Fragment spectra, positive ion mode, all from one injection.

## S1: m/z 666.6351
large [>25%]:
648.6271 [C42H82NO3+ (H2O lost)]	630.6163 [C42H80NO2+ (2 H2O lost)]	264.2679 [C18H34N+]
medium [5-25%]:
369.3526	631.5451	339.2744	382.3714	367.3177
small [<5%]:
282.2748
Annotation: Lipid Cer 42:1;O3 (C42H83NO4, [M+H]+); chains and positions are not fixed. Confidence 0.96. It comes off at 8.8 min.

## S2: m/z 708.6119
large [>25%]:
708.6043	435.3471 [C27H47O4+]	575.4981	549.4801
medium [5-25%]:
667.2545	411.3496 [C25H47O4+]	409.3261	375.1006	487.3538	463.3607
Annotation: [M+NH4]+ of TG 40:2, C43H78O6 (rule-based lipid annotation). It comes off at 9.0 min.

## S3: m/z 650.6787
large [>25%]:
650.6777 [C43H88NO2+ precursor]	632.6666 [C43H86NO+ (H2O lost)]
medium [5-25%]:
282.3156 [C19H40N+]	368.3882 [C24H50NO+]	184.0725
small [<5%]:
570.4553	264.2657	300.3325	632.6300	282.2783 [C18H36NO+]
Annotation: Ion C43H88NO2+, likely [M+H]+ of C43H87NO2; structure open. Confidence 0.93. It comes off at 9.5 min.
Structure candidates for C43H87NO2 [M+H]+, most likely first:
  CCCCCCCCCCCCCCCCCCCCCCCC(=O)NC(CC)C(O)CCCCCCCCCCCCCCC (in silico) (0.08)
  CCCCCCCCCCCCCCCCCCCCCCCC(=O)NC(C)C(O)CCCCCCCCCCCCCCCC (in silico) (0.07)
  other (0.85)

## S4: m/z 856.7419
large [>25%]:
856.7302 [C54H98NO6+ precursor]
medium [5-25%]:
561.4885 [C36H65O4+]	559.4693 [C36H63O4+]	599.5004 [C39H67O4+]	601.5128	839.7164 [C54H95O6+ (NH3 lost)]	597.4886 [C39H65O4+]
small [<5%]:
535.4640	337.2763 [C24H35N+•]	563.5018 [C36H67O4+]
Annotation: Ion formula probably C54H98NO6+. It comes off at 10.0 min.

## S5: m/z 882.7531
large [>25%]:
882.7463 [C56H100NO6+ precursor]
medium [5-25%]:
865.7135	561.4860 [C36H65O4+]	197.0810 [C10H13O4+]	585.4869 [C38H65O4+]	587.4991 [C38H67O4+]
small [<5%]:
597.4850 [C39H65O4+]	573.4863 [C37H65O4+]	599.5036 [C39H67O4+]	864.8198
Annotation: The ion is best explained as C56H100NO6+. It comes off at 10.0 min.

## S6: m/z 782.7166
large [>25%]:
184.0748	509.4600 [C32H61O4+]	523.4720 [C33H63O4+]	782.7130	537.4931	551.5007 [C35H67O4+]	495.4343
medium [5-25%]:
495.4547	565.5143	509.4190
Annotation: Formula only (level 4): ion C48H96NO6+; adduct uncertain. It comes off at 10.2 min.

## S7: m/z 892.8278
large [>25%]:
892.8323 [C56H110NO6+ precursor]
medium [5-25%]:
88.1130	577.5202 [C37H69O4+]	875.7267	827.6613	636.6274 [C41H82NO3+]
small [<5%]:
550.4949	857.7214	593.3967	575.4949
Annotation: Ion formula C56H110NO6+; adduct and structure open. Confidence 0.95. It comes off at 10.4 min.

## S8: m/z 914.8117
large [>25%]:
914.8129 [C58H108NO6+ precursor]
medium [5-25%]:
615.5317 [C40H71O4+]	617.5472 [C40H73O4+]	896.8801	601.5147 [C39H69O4+]	897.7800	627.5350 [C41H71O4+]	591.5336 [C38H71O4+]
small [<5%]:
603.5349 [C39H71O4+]	641.5505 [C42H73O4+]
Annotation: Ion formula C58H108NO6+; adduct and structure open. Confidence 0.99. It comes off at 10.6 min.

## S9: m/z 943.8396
large [>25%]:
943.8446 [C59H111N2O6+ precursor]
medium [5-25%]:
646.5737 [C41H76NO4+]	926.8148 [C59H108NO6+ (NH3 lost)]	907.7380	644.5771 [C42H76O4+•]	601.5186	59.0620	645.5526 [C40H73N2O4+]
small [<5%]:
643.5605 [C37H75N2O6+]	907.7953 [C59H105NO5+•]
Annotation: Ion formula C59H111N2O6+; adduct and structure open. This ion alone may not settle the call. Confidence 0.96. It comes off at 10.7 min.

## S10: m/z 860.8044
large [>25%]:
860.7969 [C55H106NO5+ precursor]	563.5385 [C37H71O3+]	587.5381 [C39H71O3+]	561.5234 [C37H69O3+]
medium [5-25%]:
575.5050 [C37H67O4+]	843.7727	601.5140	589.5687	589.5515 [C39H73O3+]
small [<5%]:
369.3540 [C27H45+]
Annotation: The ion is best explained as C55H106NO5+. It comes off at 10.8 min.

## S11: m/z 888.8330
large [>25%]:
591.5693 [C39H75O3+]	589.5532 [C39H73O3+]	871.8105 [C57H107O5+ (NH3 lost)]	615.5722 [C41H75O3+]	601.5186
medium [5-25%]:
617.5821 [C41H77O3+]	787.6007	603.5323 [C39H71O4+]	587.5378 [C39H71O3+]	565.5565 [C37H73O3+]
Annotation: Ion formula probably C57H110NO5+. It comes off at 11.1 min.

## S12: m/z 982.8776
large [>25%]:
982.8758 [C63H116NO6+ precursor]
medium [5-25%]:
661.6082 [C43H81O4+]	683.5964 [C45H79O4+]	965.7201	965.7501	601.5181 [C39H69O4+]	685.6117 [C45H81O4+]
small [<5%]:
965.8555 [C63H113O6+ (NH3 lost)]	625.5235	663.6313
Annotation: Ion formula C63H116NO6+; adduct and structure open. Class: Glycerolipids. Confidence 0.95. It comes off at 11.2 min.

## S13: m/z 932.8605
large [>25%]:
932.8600 [C59H114NO6+ precursor]
medium [5-25%]:
633.5806 [C41H77O4+]	659.5966 [C43H79O4+]	631.5638 [C41H75O4+]	603.5299	575.5021 [C37H67O4+]	605.5519 [C39H73O4+]	577.5164 [C37H69O4+]
small [<5%]:
635.5889	635.6100
Annotation: Ion formula C59H114NO6+; adduct and structure open. Class: Glycerolipids. Confidence 1.00. It comes off at 11.2 min.

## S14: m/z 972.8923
large [>25%]:
972.8872 [C62H118NO6+ precursor]
medium [5-25%]:
673.6111 [C44H81O4+]	603.5334 [C39H71O4+]	699.6227	675.6303 [C44H83O4+]	577.5126	601.5233
small [<5%]:
955.8483	701.6481 [C46H85O4+]	605.5482 [C39H73O4+]
Annotation: Ion formula C62H118NO6+; adduct and structure open. Class: Glycerolipids. Confidence 0.99. It comes off at 11.4 min.

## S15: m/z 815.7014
large [>25%]:
815.6937 [C47H96N2O6P+ precursor]	184.0730 [C5H15NO4P+]
small [<5%]:
780.5288	746.5211	764.5264	755.4921	630.4149	764.5089	755.3699	185.0796
Annotation: sphingomyelin; SM 42:1;O2; C47H95N2O6P; [M+H]+. Only the total of carbons and double bonds is known. It comes off at 11.6 min.

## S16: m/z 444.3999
large [>25%]:
185.1172 [C10H17O3+]	427.3788 [C26H51O4+ (NH3 lost)]	102.1283
medium [5-25%]:
315.2562	139.1116 [C9H15O+]	203.1274 [C10H19O4+]	88.1135	121.1016 [C9H13+]	297.2438	427.3085
Annotation: Ion formula C26H54NO4+; adduct and structure open. Confidence 1.00. It comes off at 16.1 min.

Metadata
Run type: pooled QC
Study: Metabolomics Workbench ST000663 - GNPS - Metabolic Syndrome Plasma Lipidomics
